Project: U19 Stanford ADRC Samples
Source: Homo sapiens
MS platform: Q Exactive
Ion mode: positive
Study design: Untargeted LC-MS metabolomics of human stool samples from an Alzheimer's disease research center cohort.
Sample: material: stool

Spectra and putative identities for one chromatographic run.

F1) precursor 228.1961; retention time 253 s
95.086, 100.0 C7H11+ (C6H15NO2 lost)
175.148, 74.9 C13H19+ (2 H2O + NH3 lost)
109.101, 72.7 C8H13+ (C5H13NO2 lost)
83.086, 46.2 C6H11+ (C7H15NO2 lost)
81.070, 42.4 C6H9+ (C7H17NO2 lost)
193.159, 34.6 C13H21O+ (H2O + NH3 lost)
67.055, 34.3 C5H7+ (C8H19NO2 lost)
97.101, 30.5 C7H13+ (C6H13NO2 lost)
133.102, 25.2 C10H13+ (C3H13NO2 lost)
69.070, 24.0 C5H9+ (C8H17NO2 lost)
119.086, 21.0 C9H11+ (C4H15NO2 lost)
55.055, 20.1 C4H7+ (C9H19NO2 lost)
147.117, 18.9 C11H15+ (C2H11NO2 lost)
93.070, 15.1 C7H9+ (C6H17NO2 lost)
211.170, 14.6 C13H23O2+ (NH3 lost)
151.148, 14.2 C11H19+ (C2H7NO2 lost)
97.065, 13.9 C6H9O+ (C7H17NO lost)
137.096, 13.2
111.081, 11.5 C7H11O+ (C6H15NO lost)
228.196, 11.1 precursor
123.081, 10.9 C8H11O+ (C5H15NO lost)
176.152, 10.3
121.101, 10.3 C9H13+ (C4H13NO2 lost)
107.086, 10.2 C8H11+ (C5H15NO2 lost)
96.089, 9.3
85.065, 9.0 C5H9O+ (C8H17NO lost)
149.133, 8.4 C11H17+ (C2H9NO2 lost)
71.049, 8.4 C4H7O+ (C9H19NO lost)
123.117, 8.1 C9H15+ (C4H11NO2 lost)
105.070, 8.0 C8H9+ (C5H17NO2 lost)
135.117, 7.8 C10H15+ (C3H11NO2 lost)
110.105, 6.4
91.054, 6.4 C7H7+ (C6H19NO2 lost)
212.066, 6.0
57.070, 5.6 C4H9+ (C9H17NO2 lost)
109.065, 5.3 C7H9O+ (C6H17NO lost)
Call: Composition C13H26NO2+; not identified further. Likely class: Fatty Acyls. Estimated probability 1.00.

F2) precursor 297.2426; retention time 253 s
81.070, 100.0 C6H9+
95.086, 93.6 C7H11+
109.101, 55.9 C8H13+ (C10H20O3 lost)
279.232, 33.2 C18H31O2+ (H2O lost)
99.081, 32.2 C6H11O+ (C12H22O2 lost)
67.055, 30.5 C5H7+
123.117, 28.1 C9H15+ (C9H18O3 lost)
85.065, 18.9 C5H9O+
121.102, 16.6 C9H13+ (C9H20O3 lost)
135.117, 14.5 C10H15+ (C8H18O3 lost)
83.086, 13.4 C6H11+
161.133, 13.1 C12H17+ (C6H16O3 lost)
97.101, 11.4 C7H13+
147.117, 10.3 C11H15+ (C7H18O3 lost)
93.070, 10.3 C7H9+
163.076, 10.2
149.133, 9.9 C11H17+ (C7H16O3 lost)
137.133, 9.6 C10H17+ (C8H16O3 lost)
69.070, 9.5 C5H9+
110.060, 8.9
107.086, 8.6 C8H11+ (C10H22O3 lost)
133.102, 8.5 C10H13+ (C8H20O3 lost)
297.242, 7.9 precursor
215.071, 7.7
261.222, 7.4 C18H29O+ (2 H2O lost)
243.211, 7.2 C18H27+ (3 H2O lost)
79.054, 7.1 C6H7+
111.081, 7.1 C7H11O+ (C11H22O2 lost)
280.235, 7.0
173.133, 6.7
55.055, 6.2 C4H7+
119.086, 5.9 C9H11+ (C9H22O3 lost)
165.128, 5.7 C11H17O+ (C7H16O2 lost)
159.117, 5.7 C12H15+ (C6H18O3 lost)
151.148, 5.6 C11H19+ (C7H14O3 lost)
96.089, 5.4
Call: Composition C18H33O3+; not identified further. Estimated probability 1.00.

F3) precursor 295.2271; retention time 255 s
277.216, 100.0 C18H29O2+ (H2O lost)
171.138, 86.2 C10H19O2+ (C8H12O lost)
81.070, 76.2 C6H9+
83.086, 75.8 C6H11+
67.055, 70.6 C5H7+
95.086, 50.2 C7H11+
121.101, 41.2 C9H13+ (C9H18O3 lost)
111.081, 32.7 C7H11O+ (C11H20O2 lost)
93.070, 29.3 C7H9+
175.097, 28.4
161.133, 26.0 C12H17+ (C6H14O3 lost)
259.206, 25.4 C18H27O+ (2 H2O lost)
163.076, 24.6
147.117, 24.5 C11H15+ (C7H16O3 lost)
69.070, 24.3 C5H9+
109.101, 23.6 C8H13+ (C10H18O3 lost)
172.142, 22.9
149.133, 22.7 C11H17+ (C7H14O3 lost)
90.977, 22.4
55.055, 21.5 C4H7+
133.102, 21.3 C10H13+ (C8H18O3 lost)
79.054, 20.8 C6H7+
278.220, 20.7
107.086, 19.6 C8H11+ (C10H20O3 lost)
105.070, 18.8 C8H9+ (C10H22O3 lost)
123.117, 18.7 C9H15+ (C9H16O3 lost)
91.054, 15.3 C7H7+
119.086, 15.3 C9H11+ (C9H20O3 lost)
135.117, 13.9 C10H15+ (C8H16O3 lost)
105.034, 13.9 C7H5O+ (C11H26O2 lost)
157.086, 11.8 C8H13O3+ (C10H18 lost)
99.081, 11.5 C6H11O+ (C12H20O2 lost)
159.117, 10.6 C12H15+ (C6H16O3 lost)
57.070, 10.5 C4H9+
57.034, 9.4 C3H5O+
231.211, 8.5 C17H27+ (CH2O2 + H2O lost)
Call: Composition C18H31O3+; not identified further. Estimated probability 1.00.

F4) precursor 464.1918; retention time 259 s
149.060, 100.0 C9H9O2+
149.024, 41.6 C8H5O3+
193.087, 19.6 C11H13O3+
89.060, 16.1 C4H9O2+
393.085, 13.9
150.064, 10.2
105.034, 5.9 C7H5O+
227.128, 5.0 C12H19O4+
150.027, 4.7
169.047, 4.6
194.090, 4.6
109.102, 4.3 C8H13+
125.097, 4.0
95.086, 3.9
405.154, 3.6
141.113, 3.2
192.862, 3.0
111.929, 2.9
390.092, 2.8
265.956, 2.7
169.876, 2.6
193.797, 2.5
90.127, 2.4
175.081, 2.4
Call: Likely formula C23H26O9 ([M+NH4]+, ion C23H30NO9+). Likely class: Benzene and substituted derivatives. Estimated probability 0.97.
Candidates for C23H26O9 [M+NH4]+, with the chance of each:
- O=C(OCCOCCOC(=O)c1ccccc1C(=O)OCCOCCO)c1ccccc1 (in silico) 0.23
- something else 0.77

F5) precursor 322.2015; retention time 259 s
199.170, 100.0 C12H23O2+ (C6H5NO2 lost)
200.174, 10.9
95.086, 8.6 C7H11+
123.081, 8.5 C8H11O+ (C10H17NO3 lost)
109.102, 6.9 C8H13+
81.070, 6.6 C6H9+
322.203, 6.3 precursor
93.070, 6.0 C7H9+
304.191, 5.3 C18H26NO3+ (H2O lost)
119.086, 5.1 C9H11+
122.097, 5.0 C8H12N+
111.081, 4.9 C7H11O+
89.060, 4.8
208.133, 4.7 C12H18NO2+ (C6H10O2 lost)
291.995, 4.7
97.102, 4.7 C7H13+
133.101, 4.4 C10H13+ (C8H15NO4 lost)
146.897, 4.2
57.948, 4.1
112.958, 4.1
90.038, 4.0
53.936, 3.6
Call: Composition C18H28NO4+; not identified further. Estimated probability 0.96.

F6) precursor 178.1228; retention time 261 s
178.123, 100.0 precursor
119.049, 50.7 C8H7O+ (C3H9N lost)
73.029, 30.5
58.066, 15.8 C3H8N+ (C8H8O lost)
147.044, 9.1
89.060, 8.2
91.054, 7.7 C7H7+ (C4H9NO lost)
121.065, 7.3 C8H9O+ (C3H7N lost)
137.096, 7.2 C9H13O+ (C2H3N lost)
91.891, 7.1
88.022, 5.9
133.102, 5.9 C10H13+ (CH3NO lost)
95.086, 5.3 C7H11+ (C4H5NO lost)
66.008, 4.4
55.079, 3.7
Call: Composition C11H16NO+; not identified further. Estimated probability 1.00.
Candidates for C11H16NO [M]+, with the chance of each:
- trimethyl(phenacyl)azanium, C[N+](C)(C)CC(=O)c1ccccc1 0.26
- (2-formylphenyl)methyl-trimethylazanium, C[N+](C)(C)Cc1ccccc1C=O 0.20
- (3-formylphenyl)methyl-trimethylazanium, C[N+](C)(C)Cc1cccc(C=O)c1 0.13
- [(E)-2-(4-hydroxyphenyl)ethenyl]-trimethylazanium, C[N+](C)(C)C=Cc1ccc(O)cc1 0.12
- (4-formylphenyl)methyl-trimethylazanium, C[N+](C)(C)Cc1ccc(C=O)cc1 0.05
- something else 0.24

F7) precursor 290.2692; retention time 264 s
290.269, 100.0 precursor
242.248, 28.4 C15H32NO+ (CH4O2 lost)
74.060, 6.1 C3H8NO+
122.081, 5.8 C4H12NO3+ (C12H24 lost)
88.076, 5.6 C4H10NO+
243.252, 5.4
58.066, 3.9 C3H8N+
56.050, 3.9 C3H6N+
153.127, 3.3 C10H17O+ (C6H19NO2 lost)
69.070, 3.0 C5H9+
118.086, 2.8 C5H12NO2+ (C11H24O lost)
57.070, 2.5 C4H9+
71.086, 2.4 C5H11+
90.977, 1.7
86.060, 1.6 C4H8NO+
274.217, 1.5
272.259, 1.5 C16H34NO2+ (H2O lost)
95.086, 1.3 C7H11+ (C9H25NO3 lost)
109.102, 1.3 C8H13+ (C8H23NO3 lost)
91.892, 1.2
99.080, 1.1
81.070, 1.1
121.102, 1.1
85.101, 1.0
217.195, 1.0
139.112, 0.9
55.055, 0.9
169.085, 0.9
83.086, 0.9
85.065, 0.8
105.070, 0.8
195.102, 0.7
135.081, 0.7
69.977, 0.7
73.916, 0.7
104.071, 0.7
Call: Composition C16H36NO3+; not identified further. Likely class: Organonitrogen compounds. Estimated probability 0.99.

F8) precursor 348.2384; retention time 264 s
189.113, 100.0 C9H17O4+ (C8H17NO2 lost)
125.096, 59.4 C8H13O+
171.102, 42.6 C9H15O3+ (C8H19NO3 lost)
97.101, 35.2 C7H13+
313.201, 19.8 C17H29O5+ (H2O + NH3 lost)
143.107, 14.9 C8H15O2+
190.116, 11.3
113.060, 11.0 C6H9O2+
83.086, 10.4 C6H11+
107.086, 9.4 C8H11+
153.091, 7.6 C9H13O2+ (C8H21NO4 lost)
55.055, 6.6 C4H7+
126.100, 5.7
135.081, 5.4 C9H11O+
67.055, 5.4 C5H7+
81.070, 5.4 C6H9+
172.105, 5.3
69.034, 4.3 C4H5O+
95.086, 4.2 C7H11+
314.204, 3.4
165.055, 3.2
279.232, 3.2
81.034, 3.0
79.054, 2.9
149.060, 2.8
121.101, 2.3
111.081, 2.3
109.101, 2.2
69.070, 2.2
Call: Likely formula C17H30O6 ([M+NH4]+, ion C17H34NO6+). Likely class: Fatty Acyls. Estimated probability 0.97.

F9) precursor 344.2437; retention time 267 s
291.196, 100.0 C18H27O3+ (2 H2O + NH3 lost)
273.185, 62.0 C18H25O2+ (H9NO3 lost)
309.206, 47.0 C18H29O4+ (H2O + NH3 lost)
263.201, 32.9 C17H27O2+ (CH7NO3 lost)
121.101, 29.9 C9H13+
81.070, 28.4 C6H9+
90.977, 25.9
135.044, 25.5 C8H7O2+
135.117, 22.6 C10H15+
123.081, 20.8 C8H11O+
292.200, 18.9
95.086, 17.9 C7H11+
255.175, 17.2 C18H23O+ (H11NO4 lost)
274.189, 16.2
245.191, 15.9 C17H25O+ (CH9NO4 lost)
175.112, 15.4 C12H15O+ (C6H19NO4 lost)
89.060, 14.9
147.118, 14.4 C11H15+ (C7H19NO5 lost)
107.086, 13.9 C8H11+
305.223, 13.3
109.102, 13.0 C8H13+
67.055, 12.9 C5H7+
93.070, 12.7 C7H9+
310.210, 12.5
133.102, 12.2 C10H13+
145.102, 12.2 C11H13+ (C7H21NO5 lost)
105.034, 11.6 C7H5O+
163.075, 11.4 C10H11O2+ (C8H23NO3 lost)
119.086, 10.6 C9H11+
171.117, 10.5 C13H15+ (C5H19NO5 lost)
189.128, 9.9 C13H17O+ (C5H17NO4 lost)
227.180, 9.8 C17H23+ (CH11NO5 lost)
151.112, 9.5 C10H15O+ (C8H19NO4 lost)
285.197, 9.2
133.087, 9.2
97.065, 8.6 C6H9O+
Call: Likely formula C18H30O5 ([M+NH4]+, ion C18H34NO5+). Estimated probability 0.94.

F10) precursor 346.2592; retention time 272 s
293.211, 100.0 C18H29O3+ (2 H2O + NH3 lost)
275.201, 35.5 C18H27O2+ (H9NO3 lost)
311.222, 30.8 C18H31O4+ (H2O + NH3 lost)
90.977, 25.0
294.215, 23.0
95.086, 21.9 C7H11+
265.217, 21.9 C17H29O2+ (CH7NO3 lost)
109.101, 18.4 C8H13+
81.070, 16.5 C6H9+
80.948, 15.8
121.102, 15.0 C9H13+
153.091, 13.4 C9H13O2+ (C9H23NO3 lost)
99.044, 10.8 C5H7O2+
93.070, 10.7 C7H9+
69.070, 10.0 C5H9+
123.117, 9.5 C9H15+
125.097, 9.2 C8H13O+
123.081, 8.7 C8H11O+
135.117, 8.2 C10H15+
133.101, 8.0 C10H13+
119.086, 8.0 C9H11+
111.080, 8.0 C7H11O+
149.096, 7.9 C10H13O+ (C8H23NO4 lost)
64.978, 7.6
167.107, 7.2 C10H15O2+ (C8H21NO3 lost)
97.101, 7.1 C7H13+
203.128, 6.9 C10H19O4+ (C8H17NO lost)
107.086, 6.9 C8H11+
67.055, 6.8 C5H7+
276.205, 6.7
305.222, 6.6
171.102, 6.5 C9H15O3+ (C9H21NO2 lost)
155.107, 6.1 C9H15O2+ (C9H21NO3 lost)
139.112, 6.0 C9H15O+
247.206, 6.0 C17H27O+ (CH9NO4 lost)
163.148, 5.9 C12H19+ (C6H17NO5 lost)
Call: Likely formula C18H32O5 ([M+NH4]+, ion C18H36NO5+). Likely class: Fatty Acyls. Estimated probability 0.96.

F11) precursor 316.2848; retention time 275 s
60.045, 100.0 C2H6NO+
316.285, 65.9 precursor
95.086, 41.3 C7H11+
109.101, 31.9 C8H13+
81.070, 29.7 C6H9+
69.070, 29.2 C5H9+
256.264, 23.0 C16H34NO+ (C2H4O2 lost)
87.044, 21.9 C4H7O2+
83.086, 21.8 C6H11+
97.101, 21.4 C7H13+
67.055, 20.8 C5H7+
298.274, 19.3 C18H36NO2+ (H2O lost)
57.070, 13.6 C4H9+
119.086, 12.8 C9H11+ (C9H27NO3 lost)
90.977, 12.5
121.102, 11.8 C9H13+ (C9H25NO3 lost)
123.081, 11.2 C8H11O+ (C10H27NO2 lost)
121.065, 11.1 C8H9O+ (C10H29NO2 lost)
105.070, 10.2 C8H9+
280.264, 10.0 C18H34NO+ (2 H2O lost)
107.086, 9.7 C8H11+
93.070, 9.6 C7H9+
150.063, 9.4
113.060, 9.1 C6H9O2+
280.235, 9.1
123.117, 8.9 C9H15+ (C9H23NO3 lost)
71.086, 8.9 C5H11+
183.102, 8.9
91.892, 8.6
193.891, 8.2
135.117, 8.2 C10H15+ (C8H23NO3 lost)
111.117, 8.1 C8H15+
55.055, 8.1 C4H7+
147.117, 7.8 C11H15+ (C7H23NO3 lost)
149.132, 7.4 C11H17+ (C7H21NO3 lost)
99.044, 7.2 C5H7O2+
Call: Composition C18H38NO3+; not identified further. Estimated probability 0.99.

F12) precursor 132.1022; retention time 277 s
86.097, 100.0 C5H12N+ (CH2O2 lost)
121.966, 19.5
62.929, 18.3
64.928, 5.8
123.965, 5.6
132.102, 5.2 precursor
87.100, 4.7
69.070, 4.2 C5H9+ (CH5NO2 lost)
103.956, 3.1
87.044, 2.1
Call: Likely formula C6H13NO2 ([M+H]+, ion C6H14NO2+). Likely class: Carboxylic acids and derivatives. Estimated probability 1.00.
Candidates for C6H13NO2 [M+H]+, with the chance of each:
- Leucine, CC(C)CC(N)C(=O)O 0.34
- Isoleucine, CCC(C)C(N)C(=O)O 0.13
- something else 0.53

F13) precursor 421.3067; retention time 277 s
403.296, 100.0 C24H39N2O3+ (H2O lost)
114.092, 62.7 C6H12NO+
131.118, 34.1 C6H15N2O+
404.299, 25.7
81.070, 22.4 C6H9+
147.081, 19.8 C10H11O+
273.185, 19.1 C18H25O2+ (C6H16N2O2 lost)
72.081, 16.8 C4H10N+
95.086, 16.3 C7H11+
67.055, 14.0 C5H7+
255.175, 13.9
90.977, 12.2
253.155, 10.7 C13H21N2O3+ (C11H20O lost)
123.117, 10.2 C9H15+
151.075, 10.2 C9H11O2+
163.075, 10.1 C10H11O2+
344.258, 9.2 C22H34NO2+ (C2H7NO2 lost)
245.190, 9.1 C17H25O+ (C7H16N2O3 lost)
203.107, 9.1 C13H15O2+
355.185, 9.1
175.112, 9.0 C12H15O+
70.065, 8.6 C4H8N+
143.086, 8.3 C11H11+
129.070, 8.2 C10H9+
121.101, 7.9 C9H13+
109.101, 7.5 C8H13+
131.086, 7.5 C10H11+
69.070, 7.2 C5H9+
85.065, 6.8 C5H9O+
149.096, 6.6 C10H13O+
361.283, 6.5
105.070, 6.5 C8H9+
263.203, 6.3
89.976, 6.3
405.299, 6.2
202.174, 6.2
Call: Likely formula C24H40N2O4 ([M+H]+, ion C24H41N2O4+). Estimated probability 0.80.

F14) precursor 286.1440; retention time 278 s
201.055, 100.0 C12H9O3+ (piece *C(=O)C=CC=Cc1ccc2c(c1)OCO2)
286.144, 65.2 precursor
86.097, 47.8 C5H12N+ (piece *N1CCCCC1)
135.044, 23.6 C8H7O2+ (C9H13NO lost)
112.076, 16.5 C6H10NO+ (piece *C(=O)N1CCCCC1)
202.058, 12.2
84.081, 12.1 C5H10N+ tetrahydropyridinium (piperidine type)
161.060, 9.7
131.049, 7.0
69.070, 5.1 C5H9+
171.044, 4.9 C11H7O2+ (C6H13NO lost)
143.049, 4.7 C10H7O+ (C7H13NO2 lost)
173.060, 3.8 C11H9O2+ (piece *C=CC=Cc1ccc2c(c1)OCO2)
115.054, 3.0 C9H7+ (C8H13NO3 lost)
Call: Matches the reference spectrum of Piperine. Formula C17H19NO3, ion [M+H]+, structure O=C(C=CC=Cc1ccc2c(c1)OCO2)N1CCCCC1. Belongs to Alkaloids and derivatives.

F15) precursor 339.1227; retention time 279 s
147.044, 100.0 C9H7O2+ coumaroyl acylium
255.102, 67.1 C16H15O3+ (C4H4O2 lost)
177.055, 55.5 C10H9O3+ feruloyl acylium
223.075, 18.5 C15H11O2+ (C5H8O3 lost)
145.029, 18.0 C9H5O2+ (C11H14O3 lost)
339.122, 15.1 precursor
90.977, 13.8
131.050, 13.8 C9H7O+
256.105, 12.0
175.076, 9.8 C11H11O2+ (C9H8O3 lost)
121.065, 7.9 C8H9O+ (piece *C=Cc1ccc(O)cc1)
148.048, 7.0
109.101, 5.7
95.086, 5.3
245.081, 5.3 C14H13O4+ (piece *C=CC(=O)CC(=O)C=Cc1ccc(O)c(OC)c1)
178.059, 5.3
151.075, 5.1 C9H11O2+ (C11H8O3 lost)
151.039, 4.6 C8H7O3+ (C12H12O2 lost)
161.060, 4.6 C10H9O2+ (piece *CC(=O)C=Cc1ccc(O)cc1)
204.957, 4.6
121.101, 4.4
219.066, 4.1 C12H11O4+ (piece *C(=O)CC(=O)C=Cc1ccc(O)c(OC)c1)
195.080, 3.6 C14H11O+ (C6H8O4 lost)
323.184, 3.1
68.997, 3.0
148.021, 2.9
133.101, 2.9
80.050, 2.6
131.909, 2.5
75.950, 2.4
Call: Level 2: Demethoxycurcumin | C20H18O5 | [M+H]+ | COc1cc(C=CC(=O)CC(=O)C=Cc2ccc(O)cc2)ccc1O. Compound class: Diarylheptanoids.

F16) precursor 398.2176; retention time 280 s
149.060, 100.0 C9H9O2+
215.128, 64.9 C11H19O4+ (C9H13NO3 lost)
105.034, 57.5 C7H5O+
357.201, 8.8
150.064, 8.5
259.154, 7.1 C13H23O5+ (C7H9NO2 lost)
147.066, 6.4 C6H11O4+
90.977, 4.9
216.131, 4.7
157.102, 4.3 C12H13+
123.080, 4.1 C8H11O+
71.086, 4.1 C5H11+
305.669, 4.1
304.874, 4.1
109.065, 3.9
323.036, 3.9
229.896, 3.8
106.037, 3.8
136.160, 3.8
160.210, 3.6
81.070, 3.6
161.060, 3.6
269.935, 3.5
131.087, 3.3
Call: Likely formula C20H28O7 ([M+NH4]+, ion C20H32NO7+). Likely class: Benzene and substituted derivatives. Estimated probability 0.97.
Candidates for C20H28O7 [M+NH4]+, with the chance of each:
- O=C(O)CCCCCCCC(=O)OCCOCCOC(=O)c1ccccc1 (in silico) 0.14
- something else 0.86

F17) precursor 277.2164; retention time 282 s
277.216, 100.0 precursor
93.070, 63.9 C7H9+ (C11H20O2 lost)
105.070, 59.3 C8H9+ (C10H20O2 lost)
81.070, 56.3 C6H9+ (C12H20O2 lost)
175.149, 46.9 C13H19+ (C5H10O2 lost)
95.086, 46.6 C7H11+ (C11H18O2 lost)
121.101, 46.4 C9H13+ (C9H16O2 lost)
67.055, 41.6 C5H7+
107.086, 39.9 C8H11+ (C10H18O2 lost)
79.054, 33.9 C6H7+ (C12H22O2 lost)
133.102, 33.7 C10H13+ (C8H16O2 lost)
119.086, 32.0 C9H11+ (C9H18O2 lost)
69.070, 31.0 C5H9+
135.117, 30.7 C10H15+ (C8H14O2 lost)
149.133, 29.1 C11H17+ (C7H12O2 lost)
161.133, 27.9 C12H17+ (C6H12O2 lost)
109.101, 27.6 C8H13+ (C10H16O2 lost)
147.117, 27.5 C11H15+ (C7H14O2 lost)
241.195, 25.4 C18H25+ (2 H2O lost)
91.054, 24.0 C7H7+ (C11H22O2 lost)
163.148, 23.8 C12H19+ (C6H10O2 lost)
259.206, 21.2 C18H27O+ (H2O lost)
157.049, 16.3
97.065, 14.0 C6H9O+ (C12H20O lost)
175.112, 13.5 C12H15O+ (C6H14O lost)
157.101, 13.3
131.086, 12.9 C10H11+ (C8H18O2 lost)
123.117, 12.1 C9H15+ (C9H14O2 lost)
171.117, 11.9
145.102, 11.7 C11H13+ (C7H16O2 lost)
57.070, 11.7 C4H9+
231.211, 11.0 C17H27+ (CH2O2 lost)
117.070, 10.4 C9H9+ (C9H20O2 lost)
159.117, 9.2 C12H15+ (C6H14O2 lost)
193.123, 9.2 C12H17O2+ (C6H12 lost)
83.049, 9.1 C5H7O+ (C13H22O lost)
Call: Composition C18H29O2+; not identified further. Estimated probability 1.00.

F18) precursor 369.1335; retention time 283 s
177.055, 100.0 C10H9O3+ (C11H12O3 lost)
285.112, 43.1 C17H17O4+ (C4H4O2 lost)
145.029, 28.6 C9H5O2+
161.060, 24.1 C10H9O2+
175.076, 18.4 C11H11O2+ (C10H10O4 lost)
253.086, 15.6 C16H13O3+ (C5H8O3 lost)
151.076, 12.0 C9H11O2+
178.058, 10.9
245.081, 9.5 C14H13O4+ (C7H8O2 lost)
286.116, 9.5
219.065, 6.1 C12H11O4+ (C9H10O2 lost)
151.039, 5.8 C8H7O3+
369.133, 5.7 precursor
137.060, 3.7 C8H9O2+
259.097, 3.2 C15H15O4+ (C6H6O2 lost)
225.092, 3.2
254.089, 3.1
213.055, 2.6 C13H9O3+ (C8H12O3 lost)
203.071, 2.4 C12H11O3+ (C9H10O3 lost)
176.079, 2.4
136.052, 2.4
299.128, 2.2 C18H19O4+ (C3H2O2 lost)
Call: [M+H]+, C21H20O6, COc1cc(C=CC(=O)CC(=O)C=Cc2ccc(O)c(OC)c2)ccc1O, curcumin [level 2] The spectrum does not separate it from COc1cc(C=CC(=O)C=C(O)C=Cc2ccc(O)c(OC)c2)ccc1O. Compound class: Diarylheptanoids.
